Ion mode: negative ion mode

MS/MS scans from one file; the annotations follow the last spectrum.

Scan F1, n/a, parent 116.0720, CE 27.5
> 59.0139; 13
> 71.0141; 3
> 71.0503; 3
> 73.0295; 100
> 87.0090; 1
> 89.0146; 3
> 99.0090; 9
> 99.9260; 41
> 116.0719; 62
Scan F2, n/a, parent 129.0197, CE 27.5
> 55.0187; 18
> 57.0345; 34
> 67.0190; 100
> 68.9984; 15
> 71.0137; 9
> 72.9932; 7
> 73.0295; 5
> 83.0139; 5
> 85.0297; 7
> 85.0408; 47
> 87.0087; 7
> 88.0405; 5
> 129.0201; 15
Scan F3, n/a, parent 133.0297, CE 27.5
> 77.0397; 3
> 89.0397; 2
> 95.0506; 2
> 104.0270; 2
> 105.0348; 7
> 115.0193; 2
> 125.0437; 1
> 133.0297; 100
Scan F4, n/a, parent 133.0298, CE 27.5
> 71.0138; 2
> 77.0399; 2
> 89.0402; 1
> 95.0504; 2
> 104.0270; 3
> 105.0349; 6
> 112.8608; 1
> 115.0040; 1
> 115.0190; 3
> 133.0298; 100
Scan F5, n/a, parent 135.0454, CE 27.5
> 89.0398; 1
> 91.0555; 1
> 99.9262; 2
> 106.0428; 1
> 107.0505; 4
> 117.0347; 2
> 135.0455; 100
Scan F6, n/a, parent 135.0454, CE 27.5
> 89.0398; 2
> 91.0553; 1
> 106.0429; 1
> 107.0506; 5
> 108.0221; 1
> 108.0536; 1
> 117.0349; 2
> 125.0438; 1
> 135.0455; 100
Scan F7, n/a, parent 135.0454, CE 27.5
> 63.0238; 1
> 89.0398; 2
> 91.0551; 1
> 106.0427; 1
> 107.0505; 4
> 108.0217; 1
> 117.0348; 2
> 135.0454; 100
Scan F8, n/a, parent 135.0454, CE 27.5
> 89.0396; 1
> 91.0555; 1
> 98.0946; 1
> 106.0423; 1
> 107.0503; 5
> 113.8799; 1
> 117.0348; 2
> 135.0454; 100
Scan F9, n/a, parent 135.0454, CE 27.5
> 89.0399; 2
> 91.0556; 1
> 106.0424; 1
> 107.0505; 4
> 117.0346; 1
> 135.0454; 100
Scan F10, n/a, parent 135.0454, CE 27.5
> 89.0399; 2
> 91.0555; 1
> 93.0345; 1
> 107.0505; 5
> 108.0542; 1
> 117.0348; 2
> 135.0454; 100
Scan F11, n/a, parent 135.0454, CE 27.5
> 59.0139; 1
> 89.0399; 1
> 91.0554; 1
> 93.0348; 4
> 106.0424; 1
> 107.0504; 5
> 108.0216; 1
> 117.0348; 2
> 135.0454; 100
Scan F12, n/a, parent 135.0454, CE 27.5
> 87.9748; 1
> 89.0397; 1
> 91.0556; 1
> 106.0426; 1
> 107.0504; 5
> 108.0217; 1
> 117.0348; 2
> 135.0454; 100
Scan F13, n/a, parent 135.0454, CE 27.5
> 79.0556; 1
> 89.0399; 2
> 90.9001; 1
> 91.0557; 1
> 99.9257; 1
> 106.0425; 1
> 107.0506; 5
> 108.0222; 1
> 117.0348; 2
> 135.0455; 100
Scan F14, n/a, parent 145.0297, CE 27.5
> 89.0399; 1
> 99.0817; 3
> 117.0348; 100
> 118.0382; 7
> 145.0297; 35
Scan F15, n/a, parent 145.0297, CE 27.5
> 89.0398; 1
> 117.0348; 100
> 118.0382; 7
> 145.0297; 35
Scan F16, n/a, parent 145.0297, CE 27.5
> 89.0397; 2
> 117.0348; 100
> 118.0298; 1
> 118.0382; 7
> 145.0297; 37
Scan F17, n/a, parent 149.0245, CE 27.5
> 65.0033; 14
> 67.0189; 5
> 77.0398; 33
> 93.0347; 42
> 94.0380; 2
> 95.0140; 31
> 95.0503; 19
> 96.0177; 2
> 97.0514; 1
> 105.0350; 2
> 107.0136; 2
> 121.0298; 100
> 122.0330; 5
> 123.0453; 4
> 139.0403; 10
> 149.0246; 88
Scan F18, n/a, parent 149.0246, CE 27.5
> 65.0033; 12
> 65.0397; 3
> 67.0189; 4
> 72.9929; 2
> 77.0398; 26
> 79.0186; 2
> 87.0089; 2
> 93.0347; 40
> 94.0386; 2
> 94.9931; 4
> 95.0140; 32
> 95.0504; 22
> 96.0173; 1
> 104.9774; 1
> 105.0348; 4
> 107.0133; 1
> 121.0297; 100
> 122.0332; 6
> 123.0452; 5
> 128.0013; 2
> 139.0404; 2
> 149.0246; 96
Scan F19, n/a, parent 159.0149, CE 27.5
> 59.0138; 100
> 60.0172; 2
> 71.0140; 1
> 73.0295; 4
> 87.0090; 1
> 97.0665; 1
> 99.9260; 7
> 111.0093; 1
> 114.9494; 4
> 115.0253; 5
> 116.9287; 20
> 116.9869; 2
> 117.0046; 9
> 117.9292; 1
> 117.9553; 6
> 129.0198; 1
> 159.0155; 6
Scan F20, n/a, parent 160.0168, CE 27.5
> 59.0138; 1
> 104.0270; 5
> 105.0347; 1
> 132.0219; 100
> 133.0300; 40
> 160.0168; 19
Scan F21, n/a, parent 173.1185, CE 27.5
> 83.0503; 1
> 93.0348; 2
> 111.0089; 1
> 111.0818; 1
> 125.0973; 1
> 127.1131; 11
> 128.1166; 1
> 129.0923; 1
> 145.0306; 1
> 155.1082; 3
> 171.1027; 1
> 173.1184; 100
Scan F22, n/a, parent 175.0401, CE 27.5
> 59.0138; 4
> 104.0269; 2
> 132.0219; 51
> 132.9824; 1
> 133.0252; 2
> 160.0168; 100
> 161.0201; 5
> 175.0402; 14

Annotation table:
F1 (116.0720): Likely formula C5H11NO2 ([M-H]-, ion C5H10NO2-). Class: Carboxylic acids and derivatives.
Assigned peaks: 116.0719 C5H10NO2- (precursor) | 73.0295 C3H5O2- (C2H5N lost) | 59.0139 C2H3O2- (C3H7N lost)
Chance of each structure for C5H11NO2 [M-H]-: VALINE, CC(C)C(N)C(=O)O, p=0.10 | something else, p=0.90
F2 (129.0197): Ion formula C5H5O4-; adduct and structure open.
Assigned peaks: 129.0201 C5H5O4- (precursor) | 87.0087 C3H3O3- (C2H2O lost) | 85.0297 C4H5O2- (CO2 lost) | 83.0139 C4H3O2- (CH2O2 lost) | 73.0295 C3H5O2- (C2O2 lost) | 72.9932 C2HO3- (C3H4O lost) | 71.0137 C3H3O2- (C2H2O2 lost) | 68.9984 C3HO2- (C2H4O2 lost) | 67.0190 C4H3O- (CH2O3 lost) | 57.0345 C3H5O- (C2O3 lost) | 55.0187 C3H3O- (C2H2O3 lost)
F3 (133.0297): Ion formula C8H5O2-; adduct and structure open.
Assigned peaks: 133.0297 C8H5O2- (precursor) | 105.0348 C7H5O- (CO lost) | 104.0270 C7H4O-• | 89.0397 C7H5- (CO2 lost) | 77.0397 C6H5- (C2O2 lost)
F4 (133.0298): Ion formula C8H5O2-; adduct and structure open.
Assigned peaks: 133.0298 C8H5O2- (precursor) | 105.0349 C7H5O- (CO lost) | 104.0270 C7H4O-• | 89.0402 C7H5- (CO2 lost) | 77.0399 C6H5- (C2O2 lost)
F5 (135.0454): Ion formula C8H7O2-; adduct and structure open.
Assigned peaks: 135.0455 C8H7O2- (precursor) | 117.0347 C8H5O- (H2O lost) | 107.0505 C7H7O- (CO lost) | 106.0428 C7H6O-• | 91.0555 C7H7- (CO2 lost) | 89.0398 C7H5- (CH2O2 lost)
F6 (135.0454): Ion formula C8H7O2-; adduct and structure open. Class: Phenols.
Assigned peaks: 135.0455 C8H7O2- (precursor) | 117.0349 C8H5O- (H2O lost) | 108.0221 C6H4O2-• | 107.0506 C7H7O- (CO lost) | 106.0429 C7H6O-• | 91.0553 C7H7- (CO2 lost) | 89.0398 C7H5- (CH2O2 lost)
F7 (135.0454): Ion formula C8H7O2-; adduct and structure open. Class: Phenols.
Assigned peaks: 135.0454 C8H7O2- (precursor) | 117.0348 C8H5O- (H2O lost) | 108.0217 C6H4O2-• | 107.0505 C7H7O- (CO lost) | 106.0427 C7H6O-• | 91.0551 C7H7- (CO2 lost) | 89.0398 C7H5- (CH2O2 lost) | 63.0238 C5H3- (C3H4O2 lost)
F8 (135.0454): Ion formula C8H7O2-; adduct and structure open.
Assigned peaks: 135.0454 C8H7O2- (precursor) | 117.0348 C8H5O- (H2O lost) | 107.0503 C7H7O- (CO lost) | 106.0423 C7H6O-• | 91.0555 C7H7- (CO2 lost) | 89.0396 C7H5- (CH2O2 lost)
F9 (135.0454): Ion formula C8H7O2-; adduct and structure open.
Assigned peaks: 135.0454 C8H7O2- (precursor) | 117.0346 C8H5O- (H2O lost) | 107.0505 C7H7O- (CO lost) | 106.0424 C7H6O-• | 91.0556 C7H7- (CO2 lost) | 89.0399 C7H5- (CH2O2 lost)
F10 (135.0454): Ion formula C8H7O2-; adduct and structure open.
Assigned peaks: 135.0454 C8H7O2- (precursor) | 117.0348 C8H5O- (H2O lost) | 107.0505 C7H7O- (CO lost) | 93.0345 C6H5O- (C2H2O lost) | 91.0555 C7H7- (CO2 lost) | 89.0399 C7H5- (CH2O2 lost)
F11 (135.0454): Ion formula C8H7O2-; adduct and structure open. Class: Benzene and substituted derivatives.
Assigned peaks: 135.0454 C8H7O2- (precursor) | 117.0348 C8H5O- (H2O lost) | 108.0216 C6H4O2-• | 107.0504 C7H7O- (CO lost) | 106.0424 C7H6O-• | 93.0348 C6H5O- (C2H2O lost) | 91.0554 C7H7- (CO2 lost) | 89.0399 C7H5- (CH2O2 lost) | 59.0139 C2H3O2- (C6H4 lost)
F12 (135.0454): Ion formula C8H7O2-; adduct and structure open.
Assigned peaks: 135.0454 C8H7O2- (precursor) | 117.0348 C8H5O- (H2O lost) | 108.0217 C6H4O2-• | 107.0504 C7H7O- (CO lost) | 106.0426 C7H6O-• | 91.0556 C7H7- (CO2 lost) | 89.0397 C7H5- (CH2O2 lost)
F13 (135.0454): Ion formula C8H7O2-; adduct and structure open.
Assigned peaks: 135.0455 C8H7O2- (precursor) | 117.0348 C8H5O- (H2O lost) | 108.0222 C6H4O2-• | 107.0506 C7H7O- (CO lost) | 106.0425 C7H6O-• | 91.0557 C7H7- (CO2 lost) | 89.0399 C7H5- (CH2O2 lost) | 79.0556 C6H7- (C2O2 lost)
F14 (145.0297): Likely formula C9H6O2 ([M-H]-, ion C9H5O2-).
Assigned peaks: 145.0297 C9H5O2- (precursor) | 117.0348 C8H5O- (CO lost)
Chance of each structure for C9H6O2 [M-H]-: 4-hydroxyinden-1-one, O=C1C=Cc2c(O)cccc21, p=0.18 | 2-hydroxyinden-1-one, O=C1C(O)=Cc2ccccc21, p=0.10 | Coumarin, O=c1ccc2ccccc2o1, p=0.08 | something else, p=0.64
F15 (145.0297): Likely formula C9H6O2 ([M-H]-, ion C9H5O2-).
Assigned peaks: 145.0297 C9H5O2- (precursor) | 117.0348 C8H5O- (CO lost)
Chance of each structure for C9H6O2 [M-H]-: 4-hydroxyinden-1-one, O=C1C=Cc2c(O)cccc21, p=0.18 | 2-hydroxyinden-1-one, O=C1C(O)=Cc2ccccc21, p=0.10 | Coumarin, O=c1ccc2ccccc2o1, p=0.08 | something else, p=0.64
F16 (145.0297): Likely formula C9H6O2 ([M-H]-, ion C9H5O2-).
Assigned peaks: 145.0297 C9H5O2- (precursor) | 117.0348 C8H5O- (CO lost)
Chance of each structure for C9H6O2 [M-H]-: 4-hydroxyinden-1-one, O=C1C=Cc2c(O)cccc21, p=0.18 | 2-hydroxyinden-1-one, O=C1C(O)=Cc2ccccc21, p=0.10 | Coumarin, O=c1ccc2ccccc2o1, p=0.08 | something else, p=0.64
F17 (149.0245): Ion formula C8H5O3-; adduct and structure open.
Assigned peaks: 149.0246 C8H5O3- (precursor) | 121.0298 C7H5O2- (CO lost) | 95.0140 C5H3O2- (C3H2O lost) | 93.0347 C6H5O- (C2O2 lost) | 77.0398 C6H5- (C2O3 lost) | 67.0189 C4H3O- (C4H2O2 lost) | 65.0033 C4HO- (C4H4O2 lost)
F18 (149.0246): Ion formula C8H5O3-; adduct and structure open.
Assigned peaks: 149.0246 C8H5O3- (precursor) | 121.0297 C7H5O2- (CO lost) | 95.0140 C5H3O2- (C3H2O lost) | 93.0347 C6H5O- (C2O2 lost) | 77.0398 C6H5- (C2O3 lost) | 65.0033 C4HO- (C4H4O2 lost)
F19 (159.0149): Not annotated.
F20 (160.0168): No annotation.
F21 (173.1185): Ion formula C9H17O3-; adduct and structure open.
Assigned peaks: 173.1184 C9H17O3- (precursor) | 155.1082 C9H15O2- (H2O lost) | 129.0923 C7H13O2- (C2H4O lost) | 127.1131 C8H15O- (CH2O2 lost) | 125.0973 C8H13O- (CH4O2 lost) | 111.0818 C7H11O- (C2H6O2 lost) | 93.0348 C6H5O- (C3H12O2 lost) | 83.0503 C5H7O- (C4H10O2 lost)
F22 (175.0401): Likely formula C10H8O3 ([M-H]-, ion C10H7O3-).
Chance of each structure for C10H8O3 [M-H]-: 3-(4-hydroxy-3-methoxyphenyl)prop-2-ynal, COc1cc(C#CC=O)ccc1O, p=0.05 | 3-(2-hydroxy-5-methoxyphenyl)prop-2-ynal, COc1ccc(O)c(C#CC=O)c1, p=0.05 | something else, p=0.90
